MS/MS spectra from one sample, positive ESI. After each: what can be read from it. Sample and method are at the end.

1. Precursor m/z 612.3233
181.0858:999[C10H13O3+] 247.1168:703[C11H19O6+] 287.1093:403 85.0657:307 229.1064:266[C11H17O5+] 97.0297:190 127.0396:155[C6H7O3+] 182.0900:114 248.1215:111 371.1660:106 331.1737:81[C16H27O7+] 251.0895:69 353.1606:62 269.0984:54 145.0491:43[C6H9O4+] 387.1356:41 284.0992:40 303.0747:39
Interpretation: C27H50NO14+; most likely C27H46O14 as [M+NH4]+. No structure assigned. Class: Saccharolipids. Another ion of the same compound would help confirm this. (p = 0.90). Eluted at 352 s.

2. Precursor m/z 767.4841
195.0025:999[C3H9NaO6P+] 767.4822:238[precursor] 573.4877:165[C37H65O4+] 574.4924:95 595.4709:69 597.4836:60 596.4805:37 764.5707:32 598.4922:32 765.5417:30
Interpretation: C40H73NaO10P+; most likely C40H73O10P as [M+Na]+. No structure assigned. Class: Glycerophospholipids. (p = 0.95). Eluted at 633 s.

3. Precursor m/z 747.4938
148.9969:999[C2H7NaO4P+] 747.4952:895[precursor] 573.4872:827 621.4858:752 574.4919:421 745.4783:288 744.4633:237 599.5063:230 622.4895:193 623.4958:147 467.2530:145 195.0029:131[C3H9NaO6P+] 600.5110:124 745.1745:110 744.8324:90 745.8525:85 577.5116:73 335.2590:72[C21H35O3+]
Interpretation: [M+Na]+ of C41H73O8P: CCCCCC=CCC=CCCCCCCCC(=O)OCC(COP(=O)(O)OCC)OC(=O)CCCCCCCC=CCC=CCCCCC, or an isomer much like it. Class: Glycerophospholipids. (p = 0.90). Eluted at 787 s.
Chance of each structure for C41H73O8P [M+Na]+: CCCCCC=CCC=CCCCCCCCC(=O)OCC(COP(=O)(O)OCC)OC(=O)CCCCCCCC=CCC=CCCCCC 17% | CCCCCC=CCC=CCC=CCC=CCCCC(=O)OC(COC(=O)CCCCCCCCCCCCCCC)COP(=O)(O)OCC 12% | CCC=CCC=CCC=CCC=CCCC(=O)OC(COC(=O)CCCCCCCCCCCCCCCCCCC)COP(=O)(O)OCC 6% | not listed 65%

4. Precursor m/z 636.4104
576.3895:999[C33H54NO7+ (C2H4O2 lost)] 636.4105:508[precursor] 577.3927:373 255.2103:328[C19H27+] 435.2743:254[C25H39O6+] 547.3626:164[C32H51O7+ (C3H7NO2 lost)] 149.0959:117[C10H13O+] 618.4003:97[C35H56NO8+ (H2O lost)] 578.3960:79 436.2770:73 256.2134:63 548.3665:60 558.3811:57 161.1323:55[C12H17+] 273.2211:54[C19H29O+] 163.1115:49[C11H15O+] 619.4023:40 574.3743:39
Interpretation: C35H58NO9+; most likely C35H57NO9 as [M+H]+. No structure assigned. Class: Steroids and steroid derivatives. (p = 0.95). Eluted at 270 s.
Chance of each structure for C35H57NO9 [M+H]+: CC(=O)OC1CC(C)CNC12OC1CC3C4CCC5CC(OC6OC(CO)C(O)C(O)C6O)CCC5(C)C4CCC3(C)C1C2C (in silico) 19% | not listed 81%

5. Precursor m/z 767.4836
195.0025:999[C3H9NaO6P+] 767.4825:276[precursor] 573.4885:144[C37H65O4+] 595.4664:77 574.4930:57 596.4732:33 196.0062:32
Interpretation: C40H73NaO10P+; most likely C40H73O10P as [M+Na]+. No structure assigned. Class: Glycerophospholipids. (p = 0.97). Eluted at 787 s.

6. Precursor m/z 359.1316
197.0781:999[C8H14NaO4+] 359.1310:291[precursor] 185.0424:135[C6H10NaO5+] 144.0103:38 145.0302:38 177.0558:33 198.0832:30
Interpretation: C14H24NaO9+; most likely C14H24O9 as [M+Na]+. No structure assigned. (p = 0.99). Eluted at 179 s.

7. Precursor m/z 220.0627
100.0219:999[C4H6NS+] 146.0269:420[C5H8NO2S+ (C3H6O2 lost)] 120.0810:117[C8H10N+ (H4O4S lost)] 174.0609:95 101.0224:47 147.0292:39
Interpretation: C8H14NO4S+; most likely C8H13NO4S as [M+H]+. No structure assigned. (p = 0.99). Eluted at 39 s.
Chance of each structure for C8H13NO4S [M+H]+: 5-ethoxycarbonylthiomorpholine-3-carboxylic acid, CCOC(=O)C1CSCC(C(=O)O)N1 18% | not listed 82%

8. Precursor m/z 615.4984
615.4993:999[precursor] 337.2733:352[C21H37O3+] 335.2580:330[C21H35O3+] 597.4882:205[C39H65O4+ (H2O lost)] 261.2206:191[C18H29O+] 135.1172:127[C10H15+] 109.1019:122[C8H13+] 95.0864:115 121.1007:99[C9H13+] 598.4907:99 149.1318:94[C11H17+] 147.1170:92[C11H15+] 338.2758:91 123.1167:84[C9H15+] 133.1013:82[C10H13+] 541.4604:82[C36H61O3+ (C3H6O2 lost)] 259.2043:76[C18H27O+] 336.2618:74
Interpretation: Ion formula C39H67O5+; adduct and structure open. (p = 1.00). Eluted at 630 s.

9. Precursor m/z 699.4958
575.5039:999[C37H67O4+] 573.4882:755[C37H65O4+] 574.4946:397[C37H66O4+•] 576.5079:360 313.2744:185[C19H37O3+] 239.2338:176 183.0396:155 577.5131:149 599.5038:143[C39H67O4+ (H5O4P lost)] 263.2332:90 600.5061:89 137.1310:75 109.1000:75 601.5183:74[C39H69O4+ (H3PO4 lost)] 337.2714:73 261.2209:71[C18H29O+] 123.1176:67[C9H15+] 121.1011:66[C9H13+]
Interpretation: [M+H]+ of C39H71O8P: CCC=CCC=CCC=CCCCCCCCC(=O)OC(COC(=O)CCCCCCCCCCCCCCC)COP(=O)(O)OCC, or an isomer much like it. Class: Glycerophospholipids. (p = 0.91). Eluted at 590 s.
Chance of each structure for C39H71O8P [M+H]+: CCC=CCC=CCC=CCCCCCCCC(=O)OC(COC(=O)CCCCCCCCCCCCCCC)COP(=O)(O)OCC 40% | not listed 60%

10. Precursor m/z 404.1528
404.1535:999[precursor] 287.1093:179[C11H20NaO7+] 242.0995:101[C9H17NNaO5+] 288.1134:49 333.1158:39
Interpretation: C15H27NNaO10+; most likely C15H27NO10 as [M+Na]+. No structure assigned. (p = 0.92). Eluted at 42 s.
Chance of each structure for C15H27NO10 [M+Na]+: CC(C)(COC1OC(CO)C(O)C(O)C1O)C(O)C(=O)NCCC(=O)O 19% | not listed 81%

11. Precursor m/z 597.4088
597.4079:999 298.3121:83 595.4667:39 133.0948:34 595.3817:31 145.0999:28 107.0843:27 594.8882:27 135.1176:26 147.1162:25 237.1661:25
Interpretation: Unknown. Eluted at 574 s.

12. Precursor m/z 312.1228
177.0543:999[C10H9O3+] 145.0281:946[C9H5O2+] 117.0336:218[C8H5O+] 149.0592:210[C9H9O2+] 178.0577:99 146.0306:87 134.0363:32
Interpretation: Ion formula C18H18NO4+; adduct and structure open. (p = 1.00). Eluted at 231 s.

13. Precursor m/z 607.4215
177.0539:999[C10H9O3+] 145.0289:143[C9H5O2+] 178.0581:102
Interpretation: Ion formula C35H59O8+; adduct and structure open. Class: Cinnamic acids and derivatives. (p = 0.99). Eluted at 565 s.

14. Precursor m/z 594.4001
576.3898:999[C33H54NO7+ (H2O lost)] 577.3920:382 255.2102:161[C19H27+] 435.2733:127[C25H39O6+] 594.3990:127[precursor] 578.3956:81 574.3743:54 436.2776:39 256.2135:32
Interpretation: C33H56NO8+; most likely C33H55NO8 as [M+H]+. No structure assigned. Class: Steroids and steroid derivatives. (p = 0.94). Eluted at 243 s.
Chance of each structure for C33H55NO8 [M+H]+: CC1CNC2(OC3CC4C5CCC6CC(OC7OC(CO)C(O)C(O)C7O)CCC6(C)C5CCC4(C)C3C2C)C(O)C1 (in silico) 18% | not listed 82%

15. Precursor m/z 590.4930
590.4937:999[precursor] 346.3474:732[C24H44N+] 145.1008:616[C11H13+] 157.1014:564[C12H13+] 424.3938:559[C30H50N+] 143.0845:543[C11H11+] 169.1011:428[C13H13+] 131.0850:357[C10H11+] 412.3931:338[C29H50N+] 572.4812:311[C40H62NO+ (H2O lost)] 347.3527:298 133.1019:276[C10H13+] 105.0696:250[C8H9+] 438.4090:250[C31H52N+] 209.1329:247[C16H17+] 398.3773:245[C28H48N+] 440.3899:238[C30H50NO+] 384.3617:235[C27H46N+]
Interpretation: The ion is best explained as C40H64NO2+. Eluted at 683 s.

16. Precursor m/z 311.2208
293.2101:999[C18H29O3+ (H2O lost)] 294.2165:129 275.1979:113 121.0675:46 165.1272:46[C11H17O+] 107.0869:45 149.1312:44[C11H17+] 97.1026:43 151.1111:43[C10H15O+] 125.0939:36 79.0560:34 109.1015:33 295.2175:33 93.0700:30
Interpretation: C18H31O4+; most likely C18H30O4 as [M+H]+. No structure assigned. Class: Fatty Acyls. (p = 0.95). Eluted at 396 s.

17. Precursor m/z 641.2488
325.1059:999[C19H17O5+] 351.0874:564[C20H15O6+] 307.0955:231[C19H15O4+] 326.1107:205 462.1931:181[C30H26N2O3+•] 293.0800:150[C18H13O4+] 488.1692:149[C28H26NO7+] 352.0913:123 380.1096:105[C18H20O9+•] 308.1005:103 201.0553:99[C12H9O3+] 489.1693:69[C32H25O5+] 486.1458:68 162.0535:66 623.2375:65[C36H35N2O8+ (H2O lost)] 265.0877:65 460.1771:64 270.1185:63[C9H20NO8+]
Interpretation: C36H37N2O9+; most likely C36H36N2O9 as [M+H]+. No structure assigned. Class: 2-arylbenzofuran flavonoids. (p = 0.97). Eluted at 295 s.
Chance of each structure for C36H36N2O9 [M+H]+: COc1cc(C2Oc3c(OC)cc(C=CC(=O)NCCc4ccc(O)cc4)cc3C2C(=O)NCC(O)c2ccc(O)cc2)ccc1O (in silico) 15% | not listed 85%

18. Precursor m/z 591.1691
307.0786:999[C13H16NaO7+] 185.0421:382[C6H10NaO5+] 308.0815:170 163.0407:67 186.0474:41 309.0861:33
Interpretation: Ion formula C26H32NaO14+; adduct and structure open. (p = 0.96). Eluted at 134 s.

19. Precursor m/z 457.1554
145.0494:999[C6H9O4+] 115.0391:536[C5H7O3+] 127.0390:510[C6H7O3+] 97.0285:417[C5H5O2+] 85.0297:407 133.0495:370[C5H9O4+] 163.0602:312[C6H11O5+] 295.1007:167[C11H19O9+] 73.0301:133 241.0700:93[C11H13O6+] 91.0397:86[C3H7O3+] 259.0805:85[C11H15O7+] 146.0520:73 109.0292:66[C6H5O2+] 414.3409:64 223.0598:58[C11H11O5+] 116.0416:52 99.0443:44[C5H7O2+]
Interpretation: Ion formula C17H29O14+; adduct and structure open. (p = 0.97). Eluted at 242 s.

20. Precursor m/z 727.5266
601.5173:999[C39H69O4+] 602.5208:518 599.4974:402 598.4926:391[C39H66O4+•] 603.5303:332 148.9955:185 725.5104:175 261.2198:159[C18H29O+] 341.3030:136[C21H41O3+] 183.0429:122[C12H7O2+] 724.4935:118 123.1166:82[C9H15+] 604.5282:77 313.2729:73[C19H37O3+] 600.4930:67 263.2350:67 109.0987:67 121.1020:63[C9H13+]
Interpretation: C41H76O8P+; most likely C41H75O8P as [M+H]+. No structure assigned. Class: Glycerophospholipids. (p = 0.92). Eluted at 660 s.
Chance of each structure for C41H75O8P [M+H]+: CCC=CCC=CCC=CCCCCCCCC(=O)OC(COC(=O)CCCCCCCCCCCCCCCCC)COP(=O)(O)OCC 52% | CCCCCC=CCC=CCCCCCCCCCC(=O)OC(COC(=O)CCCCCCCC=CCCCCCC)COP(=O)(O)OCC 5% | not listed 43%

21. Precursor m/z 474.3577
414.3361:999[C27H44NO2+ (C2H4O2 lost)] 273.2211:998[C19H29O+] 415.3412:401 474.3591:326[precursor] 255.2104:249[C19H27+] 385.3120:232 161.1322:181[C12H17+] 274.2250:180 149.0954:154[C10H13O+] 396.3243:128[C27H42NO+ (C2H6O3 lost)] 456.3450:99[C29H46NO3+ (H2O lost)] 163.1117:93[C11H15O+] 256.2173:64 412.3147:62 397.3205:59 147.1183:57 386.3156:52 162.1369:48
Interpretation: Ion formula C29H48NO4+; adduct and structure open. Class: Steroids and steroid derivatives. (p = 0.99). Eluted at 271 s.

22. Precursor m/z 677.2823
474.1656:999[C26H24N3O6+] 627.2443:955[C34H35N4O8+ (CH6O2 lost)] 325.1182:438[C18H17N2O4+] 628.2474:369 204.0658:334[C11H10NO3+] 303.1338:298[C16H19N2O4+] 462.1661:291[C25H24N3O6+] 475.1686:267 585.2349:185[C32H33N4O7+ (C3H8O3 lost)] 285.1240:180[C16H17N2O3+] 166.0865:173[C9H12NO2+] 506.1937:151 609.2340:109[C34H33N4O7+ (CH8O3 lost)] 357.1457:106[C19H21N2O5+] 659.2717:102[C35H39N4O9+ (H2O lost)] 456.1550:96[C26H22N3O5+] 463.1710:91 629.2543:86
Interpretation: C35H41N4O10+; most likely C35H40N4O10 as [M+H]+. No structure assigned. Class: Tetrapyrroles and derivatives. (p = 0.99). Eluted at 269 s.
Chance of each structure for C35H40N4O10 [M+H]+: Ep-PxB-3, COC(=O)C1C(=O)c2c([nH]c(Cc3[nH]c(C=O)c(C)c3CCO)c2C)C1c1[nH]c(C=C2NC(=O)C(C(O)CO)=C2C)c(C)c1CCC(=O)O (in silico) 11% | not listed 89%

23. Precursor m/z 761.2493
461.1432:999[C23H25O10+] 383.1123:856[C21H19O7+] 395.1107:847[C22H19O7+] 341.1022:837[C19H17O6+] 431.1307:724[C22H23O9+] 407.1116:704[C23H19O7+] 443.1330:611[C23H23O9+] 419.1137:594 425.1223:542 449.1215:535 563.1744:511[C27H31O13+] 485.1416:467 467.1326:466 497.1434:458 329.1026:436[C18H17O6+] 527.1531:407 353.1006:395[C20H17O6+] 545.1661:393
Interpretation: C33H45O20+; most likely C33H44O20 as [M+H]+. No structure assigned. (p = 0.93). Eluted at 207 s.

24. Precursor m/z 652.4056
592.3840:999[C33H54NO8+ (C2H4O2 lost)] 652.4055:918[precursor] 593.3879:370 430.3313:349[C27H44NO3+] 412.3210:328[C27H42NO2+] 273.2206:210[C19H29O+] 472.3415:165[C29H46NO4+] 383.2943:146[C26H39O2+] 431.3340:119 413.3233:102 594.3903:75 490.3530:71[C29H48NO5+] 473.3464:48 384.2979:44 255.2098:44[C19H27+] 634.3949:44[C35H56NO9+ (H2O lost)] 274.2240:40 574.3749:37
Interpretation: C35H58NO10+; most likely C35H57NO10 as [M+H]+. No structure assigned. (p = 0.95). Eluted at 242 s.
Chance of each structure for C35H57NO10 [M+H]+: CC(=O)OC1CC(CO)CNC12OC1CC3C4CCC5CC(OC6OC(CO)C(O)C(O)C6O)CCC5(C)C4CCC3(C)C1C2C (in silico) 15% | not listed 85%

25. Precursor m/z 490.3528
430.3315:999[C27H44NO3+ (C2H4O2 lost)] 490.3527:548[precursor] 273.2209:463[C19H29O+] 431.3358:375 412.3216:286[C27H42NO2+ (C2H6O3 lost)] 383.2948:280[C26H39O2+] 255.2099:170[C19H27+] 161.1328:150[C12H17+] 472.3458:133 413.3214:109 274.2228:98 384.2955:96 121.0643:64[C8H9O+] 165.0920:60 473.3452:53 178.1231:52[C11H16NO+] 147.1159:44[C11H15+] 256.2162:43
Interpretation: C29H48NO5+; most likely C29H47NO5 as [M+H]+. No structure assigned. (p = 0.94). Eluted at 253 s.
Chance of each structure for C29H47NO5 [M+H]+: CC(=O)OC1CC(CO)CNC12OC1CC3C4CCC5CC(O)CCC5(C)C4CCC3(C)C1C2C (in silico) 15% | CC(=O)OC1CCC2(C)C(CCC3C2CCC2(C)C3CC3OC4(NCC(CO)CC4O)C(C)C32)C1 (in silico) 3% | not listed 82%

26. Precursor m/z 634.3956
574.3746:999[C33H52NO7+ (C2H4O2 lost)] 634.3980:460[precursor] 575.3788:394 576.3888:344[C33H54NO7+ (C2H2O2 lost)] 253.1952:276[C19H25+] 545.3454:176[C32H49O7+ (C3H7NO2 lost)] 149.0962:170[C10H13O+] 271.2054:114[C19H27O+] 433.2589:96[C25H37O6+] 577.3935:90 255.2114:73[C19H27+] 435.2743:73[C25H39O6+] 556.3657:73 616.3870:69 546.3490:67 547.3641:60 254.1978:45 163.1089:45
Interpretation: C35H56NO9+; most likely C35H55NO9 as [M+H]+. No structure assigned. Class: Steroids and steroid derivatives. (p = 0.95). Eluted at 268 s.
Chance of each structure for C35H55NO9 [M+H]+: CC(=O)OC1CC(C)CNC12OC1CC3C4CC=C5CC(OC6OC(CO)C(O)C(O)C6O)CCC5(C)C4CCC3(C)C1C2C (in silico) 19% | not listed 81%

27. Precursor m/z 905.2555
303.0497:999[C15H11O7+] 465.1033:839[C21H21O12+] 466.1060:204 304.0532:188 627.1577:43 467.1073:40 129.0537:32 305.0536:31
Interpretation: C38H49O25+; most likely C38H48O25 as [M+H]+. No structure assigned. Class: Flavonoids. (p = 0.97). Eluted at 184 s.

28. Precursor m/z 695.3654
695.3654:999[precursor] 222.1121:299[C12H16NO3+] 293.1854:166[C16H25N2O3+] 531.3174:37[C28H43N4O6+] 223.1154:36 457.2331:33[C25H33N2O6+] 294.1889:28 513.3076:19 221.1274:16[C12H17N2O2+] 474.2610:15 532.3204:11 458.2376:10 678.3472:9
Interpretation: C37H51N4O9+; most likely C37H50N4O9 as [M+H]+. No structure assigned. Class: Phenols. (p = 0.99). Eluted at 223 s.
Chance of each structure for C37H50N4O9 [M+H]+: NCCCN(CCCCN(CCCNC(=O)CCc1ccc(O)c(O)c1)C(=O)CCc1ccc(O)c(O)c1)C(=O)CCc1ccc(O)c(O)c1 19% | O=C(CCc1ccc(O)c(O)c1)NCCCNCCCCN(CCCNC(=O)CCc1ccc(O)c(O)c1)C(=O)CCc1ccc(O)c(O)c1 (in silico) 19% | not listed 62%

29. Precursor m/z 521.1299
273.0752:999[C15H13O5+] 153.0180:506[C7H5O4+] 274.0783:174 147.0433:77[C9H7O2+] 171.0278:58[C7H7O5+] 154.0211:41
Interpretation: Ion formula C24H25O13+; adduct and structure open. Class: Flavonoids. (p = 1.00). Eluted at 257 s.

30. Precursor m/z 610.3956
592.3848:999[C33H54NO8+ (H2O lost)] 593.3882:381 610.3951:342[precursor] 255.2093:188[C19H27+] 435.2737:117[C25H39O6+] 273.2198:63[C19H29O+] 594.3889:59 608.3802:50 256.2154:43 163.0402:42 432.3460:38 545.3486:37 156.1018:36 436.2789:36 161.1327:35 574.3708:34 414.3361:33 303.0493:33
Interpretation: C33H56NO9+; most likely C33H55NO9 as [M+H]+. No structure assigned. Class: Steroids and steroid derivatives. (p = 0.94). Eluted at 247 s.
Chance of each structure for C33H55NO9 [M+H]+: CC1C2C(CC3C4CCC5CC(OC6OC(CO)C(O)C(O)C6O)CCC5(C)C4CCC32C)OC12NCC(CO)CC2O (in silico) 18% | not listed 82%

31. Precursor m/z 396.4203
396.4198:999[precursor] 144.1386:168[C8H18NO+] 145.1414:16
Interpretation: Ion formula C26H54NO+; adduct and structure open. (p = 0.92). Eluted at 654 s.
Chance of each structure for C26H53NO [M+H]+: N-octadecyloctanamide, CCCCCCCCCCCCCCCCCCNC(=O)CCCCCCC 13% | CCCCCCCCCCCCCCCCCCNC(=O)C(CCC)CCC (in silico) 4% | not listed 83%

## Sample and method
Source given for the study: food metagenome
MS platform: maXis
Sample: material: Tomatoes_raw; setting: solid material, frozen; extract: ethanol-water (19:1); food category: food_source_plant; method: C18 reverse phase UHPLC, ESI positive, Bruker maXis impact HD
Data set: GFOP - Food - Beverage - Data set 1
MassIVE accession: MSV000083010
